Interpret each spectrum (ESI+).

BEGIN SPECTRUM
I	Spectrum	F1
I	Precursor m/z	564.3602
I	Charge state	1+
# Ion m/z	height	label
89.0598	100.0	C4H9O2+
133.0861	54.5
87.0442	13.9	C4H7O2+
113.0599	12.9
177.1123	12.8
516.2853	7.6
516.7852	7.5
81.0338	6.6
79.0544	6.2
83.0493	5.6
447.3486	4.0
131.0703	3.5	C6H11O3+
95.0493	3.1
81.0700	3.1
END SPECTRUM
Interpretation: [M+NH4]+ of C24H50O13. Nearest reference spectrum dodecaethylene glycol, O(CCOCCOCCOCCOCCOCCO)CCOCCOCCOCCOCCOCCO; the fit is partial, so an isomer is as likely. Class: Organic oxygen compounds > Organooxygen compounds. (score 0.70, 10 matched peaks). Observed at 200 s.

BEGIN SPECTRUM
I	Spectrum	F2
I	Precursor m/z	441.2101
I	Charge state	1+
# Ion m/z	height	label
71.0495	100.0	C4H7O+
441.2117	90.0	precursor
381.1898	59.4	C18H30NaO7+ (loss of C2H4O2)
89.0599	36.0	C4H9O2+
73.0288	26.4	C3H5O2+
321.1674	25.7	C16H26NaO5+
119.0857	23.3	C9H11+
133.0862	21.5
91.0544	17.2	C7H7+
179.1434	16.1	C12H19O+
95.0856	15.3	C7H11+
161.1328	15.3	C12H17+
133.1012	14.0
261.1462	13.6	C14H22NaO3+
END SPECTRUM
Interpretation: C20H34NaO9+; most likely C20H34O9 as [M+Na]+. No structure assigned. Observed at 272 s.

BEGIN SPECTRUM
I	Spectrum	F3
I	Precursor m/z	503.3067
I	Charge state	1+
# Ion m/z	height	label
89.0598	100.0	C4H9O2+
133.0861	47.5
73.0288	25.8
87.0443	18.1	C4H7O2+
80.0547	11.3
177.1125	10.7
102.0676	7.8
81.0338	6.5
58.0419	4.9
81.0702	4.7
83.0494	4.5
124.0810	4.5
447.3479	4.3
95.0494	4.2
END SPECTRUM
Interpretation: Level 3: C22H46O12 | [M+H]+ | undecaethylene glycol or isomer | OCCOCCOCCOCCOCCOCCOCCOCCOCCOCCOCCO. Belongs to Organic oxygen compounds / Organooxygen compounds. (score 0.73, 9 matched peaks). Observed at 269 s.

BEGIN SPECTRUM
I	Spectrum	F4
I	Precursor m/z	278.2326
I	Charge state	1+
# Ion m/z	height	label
278.2326	100.0	precursor
186.1854	31.8	C11H24NO+ (loss of C3H8O3)
230.2117	11.3	C13H28NO2+ (loss of CH4O2)
88.0759	6.7	C4H10NO+
86.0602	4.4	C4H8NO+
166.1076	4.3	C6H16NO4+
58.0656	3.5	C3H8N+
104.0707	3.2	C4H10NO2+
74.0603	2.7	C3H8NO+
187.1886	2.2
132.1019	2.1	C6H14NO2+
56.0500	1.6	C3H6N+
162.1124	1.6	C7H16NO3+
57.0704	1.6	C4H9+
END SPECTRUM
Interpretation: Ion formula C14H32NO4+; adduct and structure open. Likely class: Organonitrogen compounds. Observed at 218 s.

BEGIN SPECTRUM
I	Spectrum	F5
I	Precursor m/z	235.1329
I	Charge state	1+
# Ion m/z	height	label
175.1119	100.0	C12H15O+ (loss of C2H4O2)
133.1013	79.2
105.0700	64.9	C8H9+
142.0779	62.8	C11H10+•
131.0857	56.3	C10H11+
235.1327	54.5	precursor
91.0543	44.8	C7H7+
117.0700	41.7	C9H9+
129.0700	40.1	C10H9+
119.0857	28.0	C9H11+
147.0806	26.1	C10H11O+ (loss of C4H8O2)
157.1014	25.9	C12H13+ (loss of C2H6O3)
121.0649	17.9	C8H9O+
67.0546	14.2	C5H7+
END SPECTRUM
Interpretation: Ion formula C14H19O3+; adduct and structure open. Observed at 271 s.

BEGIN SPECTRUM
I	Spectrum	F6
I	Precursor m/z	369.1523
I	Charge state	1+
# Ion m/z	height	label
369.1523	100.0	precursor
309.1308	61.5	C14H22NaO6+ (loss of C2H4O2)
249.1099	43.7	C12H18NaO4+
107.0856	26.6	C8H11+
149.0966	23.6	C10H13O+
89.0599	14.4	C4H9O2+
189.0893	10.1	C10H14NaO2+
73.0288	9.1	C3H5O2+
87.0441	6.8	C4H7O2+
167.1073	6.7	C10H15O2+
133.0860	6.4
121.1014	3.2	C9H13+
93.0699	3.2	C7H9+
102.0677	3.0
END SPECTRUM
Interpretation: C16H26NaO8+; most likely C16H26O8 as [M+Na]+. No structure assigned. Observed at 254 s.

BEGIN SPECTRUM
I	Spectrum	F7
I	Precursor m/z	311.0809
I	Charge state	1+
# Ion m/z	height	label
311.0807	100.0	precursor
156.0769	79.7	C6H10N3O2+ (piece *Nc1cc(OC)nc(OC)n1)
156.0115	59.8	C6H6NO2S+ (piece *S(=O)(=O)c1ccc(N)cc1)
108.0445	32.6	C6H6NO+
245.1037	14.6	C12H13N4O2+ (loss of H2O2S)
92.0495	13.1	C6H6N+ (piece *c1ccc(N)cc1)
218.0235	10.5	C6H8N3O4S+ (piece *S(=O)(=O)Nc1cc(OC)nc(OC)n1)
155.0694	4.9
236.0339	4.9
89.0598	4.8
154.0611	2.5	C6H8N3O2+ (piece *Nc1cc(OC)nc(OC)n1)
230.0784	2.3
110.0601	1.6	C6H8NO+
END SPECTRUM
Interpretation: C12H14N4O4S, seen as [M+H]+. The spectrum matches Sulfadimethoxine, COc1cc(NS(=O)(=O)c2ccc(N)cc2)nc(OC)n1 (MSI level 2). Compound class: Benzenoids > Benzene and substituted derivatives. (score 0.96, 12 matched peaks). Observed at 220 s.

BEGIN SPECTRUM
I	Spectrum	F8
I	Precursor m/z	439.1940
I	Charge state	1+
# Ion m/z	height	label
439.1941	100.0	precursor
379.1734	77.1	C18H28NaO7+ (loss of C2H4O2)
319.1522	31.7	C16H24NaO5+
119.0858	24.7	C9H11+
159.1171	14.6	C12H15+
177.1277	10.5	C12H17O+
91.0544	6.5	C7H7+
380.1762	6.1
259.1312	5.9	C14H20NaO3+
135.1171	5.8	C10H15+
131.0857	5.8	C10H11+
123.0807	5.6	C8H11O+
133.1013	5.2
105.0702	4.8	C8H9+
END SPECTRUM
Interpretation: C20H32NaO9+; most likely C20H32O9 as [M+Na]+. No structure assigned. Likely class: Carboxylic acids and derivatives. Observed at 274 s.

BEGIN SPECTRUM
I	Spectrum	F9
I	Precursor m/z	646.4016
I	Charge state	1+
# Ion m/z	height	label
215.1281	100.0	C11H19O4+
89.0598	30.0	C4H9O2+
133.0860	15.2
259.1540	15.0	C13H23O5+
303.1799	9.3	C15H27O6+
125.0962	7.7	C8H13O+
97.1012	6.1	C7H13+
216.1315	4.8
81.0337	3.6
347.2065	3.5
197.1172	3.1
177.1124	3.1
87.0442	3.1
79.0544	3.1
END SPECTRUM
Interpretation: C29H60NO14+; most likely C29H56O14 as [M+NH4]+. No structure assigned. Observed at 246 s.
Chance of each structure for C29H56O14 [M+NH4]+: O=C(O)CCCCCCCC(=O)OCCOCCOCCOCCOCCOCCOCCOCCOCCOCCO (in silico) (0.16); something else (0.84)

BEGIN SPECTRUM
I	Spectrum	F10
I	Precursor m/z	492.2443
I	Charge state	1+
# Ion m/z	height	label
117.0700	100.0	C9H9+
175.1120	90.2	C12H15O+
95.0493	47.0	C6H7O+
89.0598	40.1	C4H9O2+
235.1331	38.6	C14H19O3+
157.1016	27.3	C12H13+
133.1013	27.3
131.0856	24.6	C10H11+
73.0287	21.9	C3H5O2+
91.0544	19.7	C7H7+
105.0700	17.0	C8H9+
133.0861	15.8
129.0702	11.4	C10H9+
121.0650	11.1	C8H9O+
END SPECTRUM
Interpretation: C22H38NO11+; most likely C22H34O11 as [M+NH4]+. No structure assigned. Observed at 271 s.

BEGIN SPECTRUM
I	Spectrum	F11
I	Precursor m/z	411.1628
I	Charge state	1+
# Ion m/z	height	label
411.1630	100.0	precursor
351.1419	74.2	C16H24NaO7+ (loss of C2H4O2)
199.1331	56.8	C11H19O3+
131.0857	47.3	C10H11+
291.1203	44.2	C14H20NaO5+
149.0963	41.6	C10H13O+
107.0856	20.3	C8H11+
95.0492	18.4	C6H7O+
231.0992	12.3	C12H16NaO3+
200.1365	11.2
89.0599	8.7	C4H9O2+
79.0545	8.6	C6H7+
91.0544	7.5	C7H7+
73.0288	7.0	C3H5O2+
END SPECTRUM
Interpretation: C18H28NaO9+; most likely C18H28O9 as [M+Na]+. No structure assigned. Observed at 246 s.
Chance of each structure for C18H28O9 [M+Na]+: CC(=O)OCC(OC(C)=O)C1(C)CCC(C(C)(COC(C)=O)OC(C)=O)O1 (0.09); CC(=O)OCC(C)C(OC(C)=O)C1OC(OC(C)=O)CC(OC(C)=O)C1C (0.03); something else (0.88)

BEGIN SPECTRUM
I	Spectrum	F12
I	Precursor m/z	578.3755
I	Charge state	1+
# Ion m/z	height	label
89.0598	100.0	C4H9O2+
87.0442	58.4	C4H7O2+
73.0287	55.0	C3H5O2+
133.0861	52.3
103.0754	36.2	C5H11O2+
59.0497	26.2	C3H7O+
131.0704	16.1	C6H11O3+
147.1018	11.7	C7H15O3+
177.1122	11.1
81.0337	10.0	C5H5O+
103.0391	9.5	C4H7O3+
175.0968	8.1	C8H15O4+
83.0493	7.9	C5H7O+
74.0320	7.4
END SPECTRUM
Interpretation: C25H56NO13+; most likely C25H52O13 as [M+NH4]+. No structure assigned. Likely class: Organooxygen compounds. Observed at 193 s.
Chance of each structure for C25H52O13 [M+NH4]+: COCCOCCOCCOCCOCCOCCOCCOCCOCCOCCOCCOCCO (0.49); CC(O)COCCOCCOCCOCCOCCOCCOCCOCCOCCOCCOCCO (0.03); something else (0.48)

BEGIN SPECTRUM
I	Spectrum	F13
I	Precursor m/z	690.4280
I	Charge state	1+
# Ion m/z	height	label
215.1282	100.0	C11H19O4+
89.0598	38.6	C4H9O2+
133.0860	18.6
259.1540	15.5	C13H23O5+
81.0337	11.6	C5H5O+
303.1801	10.1	C15H27O6+
79.0545	8.7	C6H7+
83.0493	7.3	C5H7O+
125.0962	6.9	C8H13O+
97.1013	6.9	C7H13+
216.1315	5.4
95.0492	5.0	C6H7O+
81.0701	5.0	C6H9+
87.0442	4.8	C4H7O2+
END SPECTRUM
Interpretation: C31H64NO15+; most likely C31H60O15 as [M+NH4]+. No structure assigned. Observed at 249 s.
Chance of each structure for C31H60O15 [M+NH4]+: O=C(O)CCCCCCCC(=O)OCCOCCOCCOCCOCCOCCOCCOCCOCCOCCOCCO (in silico) (0.20); something else (0.80)

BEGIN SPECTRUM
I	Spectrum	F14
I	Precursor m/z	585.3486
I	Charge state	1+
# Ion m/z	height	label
215.1282	100.0	C11H19O4+
89.0598	28.8	C4H9O2+
259.1541	13.3	C13H23O5+
133.0860	12.0
125.0962	8.8	C8H13O+
303.1801	7.8	C15H27O6+
97.1013	7.8	C7H13+
216.1315	5.1
99.0441	4.3	C5H7O2+
79.0545	4.0	C6H7+
107.0856	3.7
197.1173	3.4
87.0442	3.4
81.0337	3.4
END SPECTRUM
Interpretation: Ion formula C27H53O13+; adduct and structure open. Observed at 243 s.

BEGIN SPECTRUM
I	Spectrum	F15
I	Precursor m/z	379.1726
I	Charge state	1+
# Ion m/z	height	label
379.1729	100.0	precursor
319.1517	53.6	C16H24NaO5+ (loss of C2H4O2)
143.1069	11.8	C8H15O2+
259.1300	11.6	C14H20NaO3+
89.0598	8.9	C4H9O2+
320.1548	6.6
119.0856	5.8	C9H11+
93.0700	5.7	C7H9+
81.0701	4.7	C6H9+
135.1168	4.6	C10H15+
91.0542	2.6	C7H7+
97.0648	2.4	C6H9O+
73.0288	2.4	C3H5O2+
95.0493	2.1
END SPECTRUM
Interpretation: C18H28NaO7+; most likely C18H28O7 as [M+Na]+. No structure assigned. Observed at 281 s.

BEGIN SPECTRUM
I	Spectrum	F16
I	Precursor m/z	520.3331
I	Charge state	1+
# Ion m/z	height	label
89.0599	100.0	C4H9O2+ (piece *CCOCCO)
133.0861	56.3
87.0443	12.4	C4H7O2+
177.1125	12.2
79.0545	3.7
83.0493	3.1
131.0705	3.0	C6H11O3+
134.0895	2.7
81.0338	2.6
103.0390	2.3
131.0858	2.0
END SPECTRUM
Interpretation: Level 2: undecaethylene glycol | C22H46O12 | [M+NH4]+ | C(COCCOCCOCCOCCO)OCCOCCOCCOCCOCCOCCO. Class: Organooxygen compounds. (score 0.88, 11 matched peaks). Observed at 200 s.

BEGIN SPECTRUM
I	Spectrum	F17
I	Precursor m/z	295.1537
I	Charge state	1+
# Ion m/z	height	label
235.1331	100.0	C14H19O3+ (loss of C2H4O2)
175.1119	80.9	C12H15O+
133.1013	35.3
131.0857	25.2	C10H11+
142.0779	21.9	C11H10+•
105.0700	20.0	C8H9+
117.0700	16.7	C9H9+
129.0700	13.9	C10H9+
91.0543	13.8	C7H7+
157.1015	13.4	C12H13+
147.0805	11.3	C10H11O+
119.0856	10.1	C9H11+
295.1520	9.3	precursor
121.0649	9.2	C8H9O+
END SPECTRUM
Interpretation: C16H23O5+; most likely C16H22O5 as [M+H]+. No structure assigned. Observed at 271 s.

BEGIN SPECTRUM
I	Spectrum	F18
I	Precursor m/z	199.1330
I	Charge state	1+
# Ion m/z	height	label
199.1329	100.0	precursor
109.1013	38.9	C8H13+ (loss of C3H6O3)
67.0546	37.3	C5H7+
73.0287	28.0	C3H5O2+
81.0701	6.2	C6H9+
83.0858	5.0	C6H11+
55.0548	3.9	C4H7+
95.0857	3.8	C7H11+
89.0598	3.7
119.0857	3.4	C9H11+ (loss of C2H8O3)
58.0418	2.9
93.0700	2.8	C7H9+
137.0967	2.6	C9H13O+ (loss of C2H6O2)
71.0494	2.5	C4H7O+
END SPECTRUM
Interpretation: Ion formula C11H19O3+; adduct and structure open. Observed at 256 s.

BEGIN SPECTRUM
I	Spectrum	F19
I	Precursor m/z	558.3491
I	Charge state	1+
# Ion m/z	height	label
215.1282	100.0	C11H19O4+
89.0598	18.6	C4H9O2+
259.1541	11.9	C13H23O5+
133.0861	9.3
303.1802	8.6	C15H27O6+
125.0962	6.4	C8H13O+
97.1013	5.8	C7H13+
216.1315	4.9
347.2070	3.4
197.1172	2.4
END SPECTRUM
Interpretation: C25H52NO12+; most likely C25H48O12 as [M+NH4]+. No structure assigned. Observed at 241 s.
Chance of each structure for C25H48O12 [M+NH4]+: O=C(O)CCCCCCCC(=O)OCCOCCOCCOCCOCCOCCOCCOCCO (in silico) (0.13); O=C(CCCCCCCC(=O)OCCOCCOCCOCCO)OCCOCCOCCOCCO (in silico) (0.09); something else (0.78)

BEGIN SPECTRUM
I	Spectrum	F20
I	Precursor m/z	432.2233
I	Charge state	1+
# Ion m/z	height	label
235.1333	100.0	C14H19O3+
175.1121	36.5	C12H15O+
133.1014	12.5
89.0599	8.6	C4H9O2+
236.1367	7.9
295.1543	6.5	C16H23O5+
131.0858	6.3	C10H11+
105.0699	4.9	C8H9+
117.0700	4.9	C9H9+
157.1016	4.9	C12H13+
73.0287	4.3	C3H5O2+
142.0781	4.1
133.0864	3.6
119.0859	3.0
END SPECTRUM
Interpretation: C20H34NO9+; most likely C20H30O9 as [M+NH4]+. No structure assigned. Likely class: Carboxylic acids and derivatives. Observed at 270 s.

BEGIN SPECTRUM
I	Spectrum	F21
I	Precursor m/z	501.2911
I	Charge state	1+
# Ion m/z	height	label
87.0442	100.0	C4H7O2+
89.0598	52.6	C4H9O2+
133.0861	29.4
115.0755	25.4	C6H11O2+
113.0598	16.8	C6H9O2+
73.0287	11.3	C3H5O2+
177.1125	6.6
103.0392	4.0
131.0706	3.9
447.3494	2.6
73.0651	2.3
END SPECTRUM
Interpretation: Ion formula C22H45O12+; adduct and structure open. Observed at 191 s.

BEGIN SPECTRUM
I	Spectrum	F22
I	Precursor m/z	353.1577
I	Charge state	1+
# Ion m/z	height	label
353.1575	100.0	precursor
293.1361	64.5	C14H22NaO5+ (loss of C2H4O2)
89.0599	47.6	C4H9O2+
73.0288	41.1	C3H5O2+
133.0862	21.8
93.0700	21.4	C7H9+
80.0547	17.4
102.0676	14.1
133.1010	13.8
151.1120	11.8	C10H15O+
87.0444	11.4	C4H7O2+
233.1147	10.5	C12H18NaO3+
58.0418	9.0
292.1235	8.0
END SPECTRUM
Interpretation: C16H26NaO7+; most likely C16H26O7 as [M+Na]+. No structure assigned. Observed at 255 s.

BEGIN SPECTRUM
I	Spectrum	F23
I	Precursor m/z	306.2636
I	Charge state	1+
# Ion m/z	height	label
306.2638	100.0	precursor
214.2168	33.5	C13H28NO+ (loss of C3H8O3)
258.2427	12.5	C15H32NO2+ (loss of CH4O2)
88.0758	7.9	C4H10NO+
86.0602	5.4	C4H8NO+
166.1075	4.6	C6H16NO4+
58.0657	4.3	C3H8N+
104.0707	3.6	C4H10NO2+
74.0603	3.4	C3H8NO+
132.1021	2.7	C6H14NO2+
215.2205	2.4
288.2535	1.6	C16H34NO3+ (loss of H2O)
185.1369	1.6
162.1119	1.6	C7H16NO3+
END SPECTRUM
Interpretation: Tentative composition C16H36NO4+. Observed at 265 s.

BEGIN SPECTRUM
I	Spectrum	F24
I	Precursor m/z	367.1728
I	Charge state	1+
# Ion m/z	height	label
307.1517	100.0	C15H24NaO5+ (loss of C2H4O2)
367.1736	70.0	precursor
107.0855	32.8	C8H11+
147.1170	28.9	C11H15+
247.1307	28.4	C13H20NaO3+
89.0599	16.4	C4H9O2+
165.1277	15.5	C11H17O+
73.0287	14.3	C3H5O2+
155.1431	12.4	C10H19O+
307.1873	11.6
105.0700	11.0	C8H9+
307.1181	6.6
91.0544	5.7	C7H7+
81.0702	5.4	C6H9+
END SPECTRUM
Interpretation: C17H28NaO7+; most likely C17H28O7 as [M+Na]+. No structure assigned. Likely class: Carboxylic acids and derivatives. Observed at 281 s.

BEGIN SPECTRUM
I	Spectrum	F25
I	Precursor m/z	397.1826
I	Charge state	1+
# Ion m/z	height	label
397.1834	100.0	precursor
337.1630	62.1	C16H26NaO6+ (loss of C2H4O2)
89.0598	49.5	C4H9O2+
277.1410	43.6	C14H22NaO4+
143.1069	31.2	C8H15O2+
73.0286	26.7	C3H5O2+
133.0862	19.3
217.1208	15.0	C12H18NaO2+
135.1170	14.4	C10H15+
93.0700	12.6	C7H9+
80.0546	11.6
81.0702	11.3	C6H9+
87.0442	10.8	C4H7O2+
177.1278	10.6	C12H17O+
END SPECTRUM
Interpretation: C18H30NaO8+; most likely C18H30O8 as [M+Na]+. No structure assigned. Likely class: Carboxylic acids and derivatives. Observed at 282 s.

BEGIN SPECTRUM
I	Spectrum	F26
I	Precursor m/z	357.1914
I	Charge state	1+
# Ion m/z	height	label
119.0858	100.0	C9H11+
123.0807	99.6	C8H11O+
177.1277	66.3	C12H17O+
159.1172	65.1	C12H15+
183.1019	53.6	C10H15O3+
105.0700	52.3	C8H9+
91.0544	40.6	C7H7+
135.1171	36.2	C10H15+
93.0700	32.8	C7H9+
107.0857	32.2	C8H11+
69.0339	29.6	C4H5O+
133.1015	29.6
81.0702	26.8	C6H9+
117.0700	26.0	C9H9+
END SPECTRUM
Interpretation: Ion formula C18H29O7+; adduct and structure open. Observed at 274 s.

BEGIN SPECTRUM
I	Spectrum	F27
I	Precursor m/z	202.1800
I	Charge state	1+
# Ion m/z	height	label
174.1856	100.0	C10H24NO+ (loss of CO)
202.1805	41.4	precursor
184.1699	36.5	C11H22NO+ (loss of H2O)
72.0448	13.8	C3H6NO+
62.0605	13.5	C2H8NO+
71.0859	12.2	C5H11+
156.1749	12.0	C10H22N+ (loss of CH2O2)
57.0704	11.8	C4H9+
175.1893	3.6
58.0657	3.4
END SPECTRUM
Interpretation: C11H24NO2+; most likely C11H23NO2 as [M+H]+. No structure assigned. Likely class: Carboxylic acids and derivatives. Observed at 277 s.
Chance of each structure for C11H23NO2 [M+H]+: CCCCCCCCN(C=O)CCO (in silico) (0.19); something else (0.81)

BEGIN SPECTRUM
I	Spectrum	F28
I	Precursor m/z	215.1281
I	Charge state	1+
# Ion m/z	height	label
215.1282	100.0	precursor
97.1013	24.9	C7H13+
125.0963	19.0	C8H13O+ (loss of C3H6O3)
83.0857	9.4	C6H11+
55.0548	9.4	C4H7+
107.0857	6.9	C8H11+
67.0547	4.9	C5H7+
79.0545	3.5	C6H7+
189.1123	2.8	C9H17O4+ (loss of C2H2)
81.0701	2.7	C6H9+
69.0702	2.1	C5H9+
135.0805	2.1	C9H11O+ (loss of C2H8O3)
69.0340	1.7	C4H5O+
93.0700	1.6	C7H9+
END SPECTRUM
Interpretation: Ion formula C11H19O4+; adduct and structure open. Observed at 235 s.

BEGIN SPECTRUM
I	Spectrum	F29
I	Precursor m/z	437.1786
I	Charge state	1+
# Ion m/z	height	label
437.1796	100.0	precursor
377.1577	73.5	C18H26NaO7+ (loss of C2H4O2)
117.0700	26.9	C9H9+
317.1364	21.1	C16H22NaO5+
175.1118	16.1	C12H15O+
131.0857	14.5	C10H11+
133.1015	14.1
89.0600	10.0	C4H9O2+
91.0545	9.7	C7H7+
235.1333	8.5	C14H19O3+
119.0858	7.3	C9H11+
95.0491	6.7	C6H7O+
105.0701	6.5	C8H9+
243.1587	6.4	C13H23O4+
END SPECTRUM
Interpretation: C20H30NaO9+; most likely C20H30O9 as [M+Na]+. No structure assigned. Likely class: Carboxylic acids and derivatives. Observed at 267 s.

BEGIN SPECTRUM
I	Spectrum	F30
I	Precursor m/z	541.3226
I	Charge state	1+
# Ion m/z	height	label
215.1282	100.0	C11H19O4+
89.0598	28.9	C4H9O2+
133.0860	12.7
259.1541	11.9	C13H23O5+
73.0288	11.3	C3H5O2+
97.1013	8.5	C7H13+
125.0963	8.3	C8H13O+
303.1796	7.3	C15H27O6+
79.0545	6.1	C6H7+
83.0493	5.8	C5H7O+
81.0338	5.4	C5H5O+
87.0442	5.4	C4H7O2+
216.1320	4.6
81.0701	4.6	C6H9+
END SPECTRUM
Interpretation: C25H49O12+; most likely C25H48O12 as [M+H]+. No structure assigned. Observed at 242 s.
Chance of each structure for C25H48O12 [M+H]+: O=C(CCCCCCCC(=O)OCCOCCOCCOCCO)OCCOCCOCCOCCO (in silico) (0.09); O=C(O)CCCCCCCC(=O)OCCOCCOCCOCCOCCOCCOCCOCCO (in silico) (0.07); something else (0.84)

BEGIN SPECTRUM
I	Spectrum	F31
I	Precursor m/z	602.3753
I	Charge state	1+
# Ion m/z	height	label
215.1280	100.0	C11H19O4+
89.0598	25.6	C4H9O2+
259.1539	14.1	C13H23O5+
133.0860	12.4
303.1799	8.4	C15H27O6+
125.0961	7.3	C8H13O+
97.1012	6.7	C7H13+
216.1313	5.0
347.2066	3.1
197.1172	3.1
177.1122	2.9
99.0441	2.7
87.0442	2.4
107.0855	2.4
END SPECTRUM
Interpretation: C27H56NO13+; most likely C27H52O13 as [M+NH4]+. No structure assigned. Observed at 243 s.
Chance of each structure for C27H52O13 [M+NH4]+: O=C(O)CCCCCCCC(=O)OCCOCCOCCOCCOCCOCCOCCOCCOCCO (in silico) (0.15); O=C(CCCCCCCC(=O)OCCOCCOCCOCCOCCO)OCCOCCOCCOCCO (in silico) (0.07); something else (0.78)

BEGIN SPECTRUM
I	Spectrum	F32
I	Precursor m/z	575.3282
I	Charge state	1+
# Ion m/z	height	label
73.0287	100.0	C3H5O2+
89.0598	74.4	C4H9O2+
133.0861	40.0
87.0442	11.1	C4H7O2+
117.0547	8.8	C5H9O3+
177.1124	6.5
103.0391	4.4	C4H7O3+
131.0705	3.0
81.0337	2.9
205.1071	2.9
83.0494	2.8
59.0497	2.7
447.3470	2.7
73.0650	2.5
END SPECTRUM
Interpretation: Ion formula C25H51O14+; adduct and structure open. Likely class: Carboxylic acids and derivatives. Observed at 194 s.

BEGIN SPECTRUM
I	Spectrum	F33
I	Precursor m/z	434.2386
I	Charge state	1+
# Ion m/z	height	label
177.1277	100.0	C12H17O+
119.0857	88.4	C9H11+
159.1171	82.6	C12H15+
237.1489	73.0	C14H21O3+
123.0806	68.5	C8H11O+
297.1696	58.8	C16H25O5+
183.1020	56.0	C10H15O3+
135.1170	35.6	C10H15+
105.0701	33.3	C8H9+
133.1013	28.7
91.0543	23.9	C7H7+
93.0701	21.5	C7H9+
107.0858	20.9	C8H11+
131.0857	19.1	C10H11+
END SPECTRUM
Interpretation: C20H36NO9+; most likely C20H32O9 as [M+NH4]+. No structure assigned. Likely class: Carboxylic acids and derivatives. Observed at 275 s.

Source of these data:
MS platform: Q Exactive
Method: C18 RP-UHPLC Q Exactive positive
Run type: blank
Project: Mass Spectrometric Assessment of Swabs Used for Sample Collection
Keywords: Swab, metabolomics, GNPS, feces
